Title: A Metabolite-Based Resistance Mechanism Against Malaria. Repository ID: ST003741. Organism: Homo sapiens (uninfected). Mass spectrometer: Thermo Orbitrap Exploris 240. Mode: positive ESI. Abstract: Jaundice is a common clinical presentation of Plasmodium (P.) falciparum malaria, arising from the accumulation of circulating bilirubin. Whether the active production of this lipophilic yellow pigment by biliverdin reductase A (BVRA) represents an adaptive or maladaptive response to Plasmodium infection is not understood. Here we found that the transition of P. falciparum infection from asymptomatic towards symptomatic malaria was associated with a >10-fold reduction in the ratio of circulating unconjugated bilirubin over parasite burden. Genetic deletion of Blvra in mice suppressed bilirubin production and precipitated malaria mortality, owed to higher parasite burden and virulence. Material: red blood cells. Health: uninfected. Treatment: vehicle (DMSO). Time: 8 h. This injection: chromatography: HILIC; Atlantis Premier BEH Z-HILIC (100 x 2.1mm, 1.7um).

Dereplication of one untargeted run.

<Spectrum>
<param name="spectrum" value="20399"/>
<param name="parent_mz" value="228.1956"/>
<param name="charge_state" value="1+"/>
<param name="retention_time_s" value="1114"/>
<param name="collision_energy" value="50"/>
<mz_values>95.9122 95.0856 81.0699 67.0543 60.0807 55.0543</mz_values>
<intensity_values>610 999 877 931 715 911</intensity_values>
<annotation>"" "C7H11+" "C6H9+" "C5H7+" "C3H10N+" "C4H7+"</annotation>
</Spectrum>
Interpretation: Composition C13H26NO2+; not identified further. Confidence 1.00.

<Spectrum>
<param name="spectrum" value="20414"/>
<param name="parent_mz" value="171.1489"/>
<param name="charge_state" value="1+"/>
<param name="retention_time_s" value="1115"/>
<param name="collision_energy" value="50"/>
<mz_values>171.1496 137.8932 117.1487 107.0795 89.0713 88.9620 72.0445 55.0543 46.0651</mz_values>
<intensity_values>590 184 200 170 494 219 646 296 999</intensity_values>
<annotation>"precursor" "" "" "" "C3H9N2O+ loss of C6H10" "" "C3H6NO+ loss of C6H13N" "C4H7+" "C2H8N+"</annotation>
</Spectrum>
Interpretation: C9H19N2O+; most likely C9H18N2O as [M+H]+. No structure assigned. Confidence 0.96.
Ranked candidates for C9H18N2O [M+H]+: 3-Cyclohexyl-1,1-dimethylurea, CN(C)C(=O)NC1CCCCC1: 0.30; not listed: 0.70

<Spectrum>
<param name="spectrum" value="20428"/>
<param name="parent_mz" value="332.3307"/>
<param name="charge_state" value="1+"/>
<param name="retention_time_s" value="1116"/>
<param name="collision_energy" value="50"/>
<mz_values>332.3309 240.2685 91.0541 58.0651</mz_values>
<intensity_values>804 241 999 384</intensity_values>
<annotation>"precursor" "C16H34N+ loss of C7H8" "C7H7+" "C3H8N+"</annotation>
</Spectrum>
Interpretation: Benzyl-dimethyl-tetradecylammonium, CCCCCCCCCCCCCC[N+](C)(C)Cc1ccccc1 or a close isomer (C23H42N, [M]+). Class: Benzene and substituted derivatives. Confidence 0.97.
Ranked candidates for C23H42N [M]+: Benzyl-dimethyl-tetradecylammonium, CCCCCCCCCCCCCC[N+](C)(C)Cc1ccccc1: 0.97; not listed: 0.03

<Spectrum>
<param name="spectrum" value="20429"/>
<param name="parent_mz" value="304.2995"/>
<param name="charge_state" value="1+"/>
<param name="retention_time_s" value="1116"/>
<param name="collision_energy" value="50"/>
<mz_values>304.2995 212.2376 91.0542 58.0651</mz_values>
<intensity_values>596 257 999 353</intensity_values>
<annotation>"precursor" "C14H30N+ loss of C7H8" "C7H7+" "C3H8N+"</annotation>
</Spectrum>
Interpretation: Benzododecinium, CCCCCCCCCCCC[N+](C)(C)Cc1ccccc1 or a close isomer (C21H38N, [M]+). Confidence 0.97.
Ranked candidates for C21H38N [M]+: Benzododecinium, CCCCCCCCCCCC[N+](C)(C)Cc1ccccc1: 0.97; not listed: 0.03

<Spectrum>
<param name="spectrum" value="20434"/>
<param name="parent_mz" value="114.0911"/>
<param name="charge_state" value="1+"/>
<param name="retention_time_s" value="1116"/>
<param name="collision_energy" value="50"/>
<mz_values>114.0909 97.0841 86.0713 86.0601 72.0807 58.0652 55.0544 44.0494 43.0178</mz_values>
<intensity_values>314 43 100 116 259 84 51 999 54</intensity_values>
<annotation>"precursor" "" "" "C4H8NO+ loss of C2H4" "C4H10N+ loss of C2H2O" "C3H8N+ loss of C3H4O" "C4H7+ loss of C2H5NO" "C2H6N+ loss of C4H6O" "C2H3O+ loss of C4H9N"</annotation>
</Spectrum>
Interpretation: Composition C6H12NO+; not identified further. Confidence 0.97.

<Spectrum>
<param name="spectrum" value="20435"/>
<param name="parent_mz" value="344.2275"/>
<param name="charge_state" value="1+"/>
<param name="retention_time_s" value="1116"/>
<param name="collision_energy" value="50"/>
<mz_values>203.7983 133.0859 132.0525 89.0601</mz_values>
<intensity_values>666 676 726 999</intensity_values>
<annotation>"" "C6H13O3+ (piece *CCOCCOCCO)" "" "C4H9O2+ (piece *CCOCCO)"</annotation>
</Spectrum>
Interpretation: [M+NH4]+ of C14H30O8: heptaethylene glycol, OCCOCCOCCOCCOCCOCCOCCO. Confidence 0.92.
Ranked candidates for C14H30O8 [M+NH4]+: heptaethylene glycol, OCCOCCOCCOCCOCCOCCOCCO: 0.92; not listed: 0.08

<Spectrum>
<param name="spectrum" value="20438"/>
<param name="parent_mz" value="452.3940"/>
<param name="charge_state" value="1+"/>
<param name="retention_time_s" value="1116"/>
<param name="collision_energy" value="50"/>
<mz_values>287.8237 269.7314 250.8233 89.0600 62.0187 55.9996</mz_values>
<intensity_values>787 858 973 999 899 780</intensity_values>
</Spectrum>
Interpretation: Unassigned.

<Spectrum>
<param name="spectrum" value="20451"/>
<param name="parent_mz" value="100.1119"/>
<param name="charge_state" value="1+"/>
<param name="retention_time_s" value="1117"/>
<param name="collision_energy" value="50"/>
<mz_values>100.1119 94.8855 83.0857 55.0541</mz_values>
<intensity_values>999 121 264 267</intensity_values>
<annotation>"precursor" "" "C6H11+ loss of NH3" "C4H7+ loss of C2H7N"</annotation>
</Spectrum>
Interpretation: Composition C6H14N+; not identified further. Confidence 1.00.

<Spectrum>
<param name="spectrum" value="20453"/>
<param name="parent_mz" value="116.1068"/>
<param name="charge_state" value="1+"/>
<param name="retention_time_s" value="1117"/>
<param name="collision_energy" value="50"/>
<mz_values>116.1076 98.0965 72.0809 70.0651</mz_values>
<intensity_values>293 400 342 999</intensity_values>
<annotation>"precursor" "C6H12N+ loss of H2O" "C4H10N+ loss of C2H4O" "C4H8N+ loss of C2H6O"</annotation>
</Spectrum>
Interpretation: Composition C6H14NO+; not identified further. Confidence 1.00.

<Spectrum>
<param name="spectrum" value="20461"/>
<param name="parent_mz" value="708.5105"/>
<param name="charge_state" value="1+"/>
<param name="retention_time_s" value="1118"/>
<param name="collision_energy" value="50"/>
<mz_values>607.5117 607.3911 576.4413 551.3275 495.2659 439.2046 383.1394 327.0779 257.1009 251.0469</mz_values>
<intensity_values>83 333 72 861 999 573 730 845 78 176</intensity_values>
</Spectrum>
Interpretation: Unknown.

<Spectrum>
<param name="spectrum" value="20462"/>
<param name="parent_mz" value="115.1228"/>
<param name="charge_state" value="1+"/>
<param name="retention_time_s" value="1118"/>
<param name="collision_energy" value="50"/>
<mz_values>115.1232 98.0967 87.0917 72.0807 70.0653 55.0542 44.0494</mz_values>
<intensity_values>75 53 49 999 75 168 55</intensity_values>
<annotation>"precursor" "C6H12N+ loss of NH3" "C4H11N2+ loss of C2H4" "C4H10N+ loss of C2H5N" "C4H8N+ loss of C2H7N" "C4H7+ loss of C2H8N2" "C2H6N+ loss of C4H9N"</annotation>
</Spectrum>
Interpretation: C6H15N2+; most likely C6H14N2 as [M+H]+. No structure assigned. Confidence 0.74.
Ranked candidates for C6H14N2 [M+H]+: 2,4,5-trimethylimidazolidine, CC1NC(C)C(C)N1: 0.05; 2-methyl-1,3-diazepane, CC1NCCCCN1: 0.04; N'-ethenylbutane-1,4-diamine, C=CNCCCCN: 0.04; 2-(aziridin-1-yl)-2-methylpropan-1-amine, CC(C)(CN)N1CC1: 0.03; not listed: 0.84

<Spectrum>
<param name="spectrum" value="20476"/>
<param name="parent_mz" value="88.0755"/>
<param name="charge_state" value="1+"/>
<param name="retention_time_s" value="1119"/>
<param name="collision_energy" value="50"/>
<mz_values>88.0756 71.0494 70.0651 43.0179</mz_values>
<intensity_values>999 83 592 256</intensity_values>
<annotation>"precursor" "C4H7O+ loss of NH3" "C4H8N+ loss of H2O" "C2H3O+ loss of C2H7N"</annotation>
</Spectrum>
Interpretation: C4H10NO+; most likely C4H9NO as [M+H]+. No structure assigned. Confidence 0.95.
Ranked candidates for C4H9NO [M+H]+: 3-aminobutan-2-one, CC(=O)C(C)N: 0.23; 4-iminobutan-2-ol, CC(O)CC=N: 0.03; not listed: 0.74

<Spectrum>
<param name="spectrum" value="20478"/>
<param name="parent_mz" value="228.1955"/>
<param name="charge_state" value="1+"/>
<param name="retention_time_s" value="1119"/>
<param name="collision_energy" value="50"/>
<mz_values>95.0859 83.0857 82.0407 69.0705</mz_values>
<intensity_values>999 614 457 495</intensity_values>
<annotation>"C7H11+" "C6H11+" "" "C5H9+"</annotation>
</Spectrum>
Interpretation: Composition C13H26NO2+; not identified further. Confidence 1.00.

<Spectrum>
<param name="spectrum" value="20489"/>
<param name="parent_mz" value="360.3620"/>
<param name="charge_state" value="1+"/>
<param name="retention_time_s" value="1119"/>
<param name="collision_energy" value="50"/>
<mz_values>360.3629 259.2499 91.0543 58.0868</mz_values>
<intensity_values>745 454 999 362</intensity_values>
<annotation>"precursor" "" "C7H7+" ""</annotation>
</Spectrum>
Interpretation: Composition C25H46N+; not identified further. Confidence 0.98.

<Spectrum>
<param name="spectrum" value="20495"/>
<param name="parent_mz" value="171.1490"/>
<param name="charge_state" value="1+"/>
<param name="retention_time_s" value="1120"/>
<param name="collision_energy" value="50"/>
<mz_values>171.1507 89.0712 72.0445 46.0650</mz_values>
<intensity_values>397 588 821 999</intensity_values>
<annotation>"precursor" "C3H9N2O+ loss of C6H10" "C3H6NO+ loss of C6H13N" "C2H8N+"</annotation>
</Spectrum>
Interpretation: [M+H]+ of C9H18N2O: 3-Cyclohexyl-1,1-dimethylurea, CN(C)C(=O)NC1CCCCC1. Class: Organic carbonic acids and derivatives. Confidence 0.90.
Ranked candidates for C9H18N2O [M+H]+: 3-Cyclohexyl-1,1-dimethylurea, CN(C)C(=O)NC1CCCCC1: 0.90; not listed: 0.10

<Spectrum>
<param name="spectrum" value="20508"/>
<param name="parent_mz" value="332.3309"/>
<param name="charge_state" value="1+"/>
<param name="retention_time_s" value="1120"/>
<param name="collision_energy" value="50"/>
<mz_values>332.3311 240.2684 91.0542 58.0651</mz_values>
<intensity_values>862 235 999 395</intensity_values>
<annotation>"precursor" "C16H34N+ loss of C7H8" "C7H7+" "C3H8N+"</annotation>
</Spectrum>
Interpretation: Benzyl-dimethyl-tetradecylammonium, CCCCCCCCCCCCCC[N+](C)(C)Cc1ccccc1 or a close isomer (C23H42N, [M]+). Class: Benzene and substituted derivatives. Confidence 0.97.
Ranked candidates for C23H42N [M]+: Benzyl-dimethyl-tetradecylammonium, CCCCCCCCCCCCCC[N+](C)(C)Cc1ccccc1: 0.97; not listed: 0.03

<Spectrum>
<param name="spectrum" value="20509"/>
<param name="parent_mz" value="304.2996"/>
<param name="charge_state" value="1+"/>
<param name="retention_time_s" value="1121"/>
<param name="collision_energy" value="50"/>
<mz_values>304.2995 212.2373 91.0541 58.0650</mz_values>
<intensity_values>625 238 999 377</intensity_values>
<annotation>"precursor" "C14H30N+ loss of C7H8" "C7H7+" "C3H8N+"</annotation>
</Spectrum>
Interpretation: Benzododecinium, CCCCCCCCCCCC[N+](C)(C)Cc1ccccc1 or a close isomer (C21H38N, [M]+). Class: Benzene and substituted derivatives. Confidence 0.97.
Ranked candidates for C21H38N [M]+: Benzododecinium, CCCCCCCCCCCC[N+](C)(C)Cc1ccccc1: 0.97; not listed: 0.03

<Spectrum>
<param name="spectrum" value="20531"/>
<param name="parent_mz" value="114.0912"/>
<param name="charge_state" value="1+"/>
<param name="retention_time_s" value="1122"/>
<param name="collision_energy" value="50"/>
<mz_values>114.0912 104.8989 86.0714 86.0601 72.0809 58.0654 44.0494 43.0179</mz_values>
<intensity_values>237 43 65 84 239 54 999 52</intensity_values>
<annotation>"precursor" "" "" "C4H8NO+ loss of C2H4" "C4H10N+ loss of C2H2O" "C3H8N+ loss of C3H4O" "C2H6N+ loss of C4H6O" "C2H3O+ loss of C4H9N"</annotation>
</Spectrum>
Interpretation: Composition C6H12NO+; not identified further. Confidence 0.97.

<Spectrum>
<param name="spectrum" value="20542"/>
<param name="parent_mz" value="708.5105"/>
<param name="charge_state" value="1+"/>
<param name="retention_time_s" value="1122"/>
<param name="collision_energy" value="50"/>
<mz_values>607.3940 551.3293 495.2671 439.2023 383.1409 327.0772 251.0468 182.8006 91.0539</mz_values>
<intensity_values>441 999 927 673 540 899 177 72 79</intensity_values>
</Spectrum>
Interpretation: Unassigned.

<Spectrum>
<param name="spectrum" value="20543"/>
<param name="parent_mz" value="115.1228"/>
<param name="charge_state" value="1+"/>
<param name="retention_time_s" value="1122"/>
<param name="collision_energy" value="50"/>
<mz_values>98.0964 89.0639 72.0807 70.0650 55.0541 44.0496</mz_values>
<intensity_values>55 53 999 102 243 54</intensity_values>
<annotation>"C6H12N+ loss of NH3" "" "C4H10N+ loss of C2H5N" "C4H8N+ loss of C2H7N" "C4H7+ loss of C2H8N2" "C2H6N+ loss of C4H9N"</annotation>
</Spectrum>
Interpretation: C6H15N2+; most likely C6H14N2 as [M+H]+. No structure assigned. Confidence 0.74.
Ranked candidates for C6H14N2 [M+H]+: 2,4,5-trimethylimidazolidine, CC1NC(C)C(C)N1: 0.05; 2-methyl-1,3-diazepane, CC1NCCCCN1: 0.04; N'-ethenylbutane-1,4-diamine, C=CNCCCCN: 0.04; 2-(aziridin-1-yl)-2-methylpropan-1-amine, CC(C)(CN)N1CC1: 0.03; not listed: 0.84

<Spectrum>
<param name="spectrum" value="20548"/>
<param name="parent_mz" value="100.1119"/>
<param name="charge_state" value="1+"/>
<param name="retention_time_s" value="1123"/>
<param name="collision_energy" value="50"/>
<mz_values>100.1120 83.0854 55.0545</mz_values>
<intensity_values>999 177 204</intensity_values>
<annotation>"precursor" "C6H11+ loss of NH3" "C4H7+ loss of C2H7N"</annotation>
</Spectrum>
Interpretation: Composition C6H14N+; not identified further. Confidence 1.00.

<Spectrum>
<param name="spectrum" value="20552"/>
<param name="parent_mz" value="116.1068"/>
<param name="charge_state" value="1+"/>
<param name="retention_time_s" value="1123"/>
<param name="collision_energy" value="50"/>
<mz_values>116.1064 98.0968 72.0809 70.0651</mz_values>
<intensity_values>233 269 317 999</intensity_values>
<annotation>"precursor" "C6H12N+ loss of H2O" "C4H10N+ loss of C2H4O" "C4H8N+ loss of C2H6O"</annotation>
</Spectrum>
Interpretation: Composition C6H14NO+; not identified further. Confidence 1.00.

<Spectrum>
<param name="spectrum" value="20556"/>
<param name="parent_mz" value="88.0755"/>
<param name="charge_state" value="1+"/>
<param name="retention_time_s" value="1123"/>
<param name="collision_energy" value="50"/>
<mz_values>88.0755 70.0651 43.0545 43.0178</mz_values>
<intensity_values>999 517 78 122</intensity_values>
<annotation>"precursor" "C4H8N+ loss of H2O" "C3H7+ loss of CH3NO" "C2H3O+ loss of C2H7N"</annotation>
</Spectrum>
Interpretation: C4H10NO+; most likely C4H9NO as [M+H]+. No structure assigned. Confidence 0.93.
Ranked candidates for C4H9NO [M+H]+: 3-aminobutan-2-one, CC(=O)C(C)N: 0.19; not listed: 0.81

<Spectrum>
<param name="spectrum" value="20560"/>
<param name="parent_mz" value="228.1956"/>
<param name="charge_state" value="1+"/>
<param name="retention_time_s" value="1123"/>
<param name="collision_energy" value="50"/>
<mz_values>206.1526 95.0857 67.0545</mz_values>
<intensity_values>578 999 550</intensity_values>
<annotation>"" "C7H11+" "C5H7+"</annotation>
</Spectrum>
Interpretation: Composition C13H26NO2+; not identified further. Confidence 0.99.

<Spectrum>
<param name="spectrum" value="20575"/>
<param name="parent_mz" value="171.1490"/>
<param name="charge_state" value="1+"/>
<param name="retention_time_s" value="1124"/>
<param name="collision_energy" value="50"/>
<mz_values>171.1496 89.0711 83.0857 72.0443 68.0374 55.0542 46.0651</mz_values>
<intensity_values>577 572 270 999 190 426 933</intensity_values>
<annotation>"precursor" "C3H9N2O+ loss of C6H10" "C6H11+ (piece *C1CCCCC1)" "C3H6NO+ loss of C6H13N" "" "C4H7+" "C2H8N+"</annotation>
</Spectrum>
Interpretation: [M+H]+ of C9H18N2O: 3-Cyclohexyl-1,1-dimethylurea, CN(C)C(=O)NC1CCCCC1. Confidence 0.92.
Ranked candidates for C9H18N2O [M+H]+: 3-Cyclohexyl-1,1-dimethylurea, CN(C)C(=O)NC1CCCCC1: 0.92; not listed: 0.08

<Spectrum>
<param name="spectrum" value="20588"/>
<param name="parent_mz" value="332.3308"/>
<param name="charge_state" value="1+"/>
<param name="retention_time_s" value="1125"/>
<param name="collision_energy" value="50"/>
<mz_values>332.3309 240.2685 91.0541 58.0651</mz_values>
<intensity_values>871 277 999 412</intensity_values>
<annotation>"precursor" "C16H34N+ loss of C7H8" "C7H7+" "C3H8N+"</annotation>
</Spectrum>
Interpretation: Composition C23H42N+; not identified further. Class: Benzene and substituted derivatives. Confidence 1.00.

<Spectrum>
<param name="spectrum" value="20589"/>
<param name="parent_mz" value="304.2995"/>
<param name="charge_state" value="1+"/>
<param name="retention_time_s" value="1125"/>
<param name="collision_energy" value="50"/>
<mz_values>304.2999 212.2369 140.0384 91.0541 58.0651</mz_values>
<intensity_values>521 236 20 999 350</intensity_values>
<annotation>"precursor" "C14H30N+ loss of C7H8" "" "C7H7+" "C3H8N+"</annotation>
</Spectrum>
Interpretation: Composition C21H38N+; not identified further. Confidence 1.00.

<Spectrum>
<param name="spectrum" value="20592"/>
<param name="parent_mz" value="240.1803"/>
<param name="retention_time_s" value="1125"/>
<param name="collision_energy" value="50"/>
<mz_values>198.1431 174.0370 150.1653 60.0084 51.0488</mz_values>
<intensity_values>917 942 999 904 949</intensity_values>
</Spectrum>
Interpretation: Unassigned.

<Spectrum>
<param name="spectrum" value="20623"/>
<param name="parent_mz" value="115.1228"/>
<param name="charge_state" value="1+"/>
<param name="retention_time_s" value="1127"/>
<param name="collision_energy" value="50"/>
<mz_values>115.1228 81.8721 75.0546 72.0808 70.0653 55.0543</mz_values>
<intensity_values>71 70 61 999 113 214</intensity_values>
<annotation>"precursor" "" "" "C4H10N+ loss of C2H5N" "C4H8N+ loss of C2H7N" "C4H7+ loss of C2H8N2"</annotation>
</Spectrum>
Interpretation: C6H15N2+; most likely C6H14N2 as [M+H]+. No structure assigned. Confidence 0.73.
Ranked candidates for C6H14N2 [M+H]+: 2,4,5-trimethylimidazolidine, CC1NC(C)C(C)N1: 0.05; 2-methyl-1,3-diazepane, CC1NCCCCN1: 0.04; N'-ethenylbutane-1,4-diamine, C=CNCCCCN: 0.04; 2-(aziridin-1-yl)-2-methylpropan-1-amine, CC(C)(CN)N1CC1: 0.03; not listed: 0.84

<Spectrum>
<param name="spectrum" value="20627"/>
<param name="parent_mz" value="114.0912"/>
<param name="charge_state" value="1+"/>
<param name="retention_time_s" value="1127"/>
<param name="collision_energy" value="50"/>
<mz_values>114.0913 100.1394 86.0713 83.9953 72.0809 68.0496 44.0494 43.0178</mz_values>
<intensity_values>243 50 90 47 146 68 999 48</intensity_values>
<annotation>"precursor" "" "" "" "C4H10N+ loss of C2H2O" "C4H6N+ loss of C2H6O" "C2H6N+ loss of C4H6O" "C2H3O+ loss of C4H9N"</annotation>
</Spectrum>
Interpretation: Composition C6H12NO+; not identified further. Confidence 0.97.

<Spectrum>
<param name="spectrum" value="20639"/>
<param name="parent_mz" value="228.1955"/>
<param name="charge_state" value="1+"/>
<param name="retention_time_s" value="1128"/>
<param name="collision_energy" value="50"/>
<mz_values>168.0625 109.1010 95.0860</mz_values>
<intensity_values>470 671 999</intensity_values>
<annotation>"" "C8H13+" "C7H11+"</annotation>
</Spectrum>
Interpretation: Composition C13H26NO2+; not identified further. Confidence 0.99.

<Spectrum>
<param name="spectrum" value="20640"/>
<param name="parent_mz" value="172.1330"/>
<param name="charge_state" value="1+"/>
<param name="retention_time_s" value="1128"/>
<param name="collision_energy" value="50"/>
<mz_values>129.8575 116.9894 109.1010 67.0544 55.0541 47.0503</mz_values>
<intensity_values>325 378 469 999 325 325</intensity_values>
<annotation>"" "" "C8H13+ loss of CH5NO2" "C5H7+" "C4H7+" ""</annotation>
</Spectrum>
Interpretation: Composition C9H18NO2+; not identified further. Confidence 1.00.

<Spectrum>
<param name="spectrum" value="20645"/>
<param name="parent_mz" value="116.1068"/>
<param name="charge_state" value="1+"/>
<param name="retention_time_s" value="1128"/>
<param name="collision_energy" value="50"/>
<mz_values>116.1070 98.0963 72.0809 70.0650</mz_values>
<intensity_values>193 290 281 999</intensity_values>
<annotation>"precursor" "C6H12N+ loss of H2O" "C4H10N+ loss of C2H4O" "C4H8N+ loss of C2H6O"</annotation>
</Spectrum>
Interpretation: Composition C6H14NO+; not identified further. Confidence 1.00.
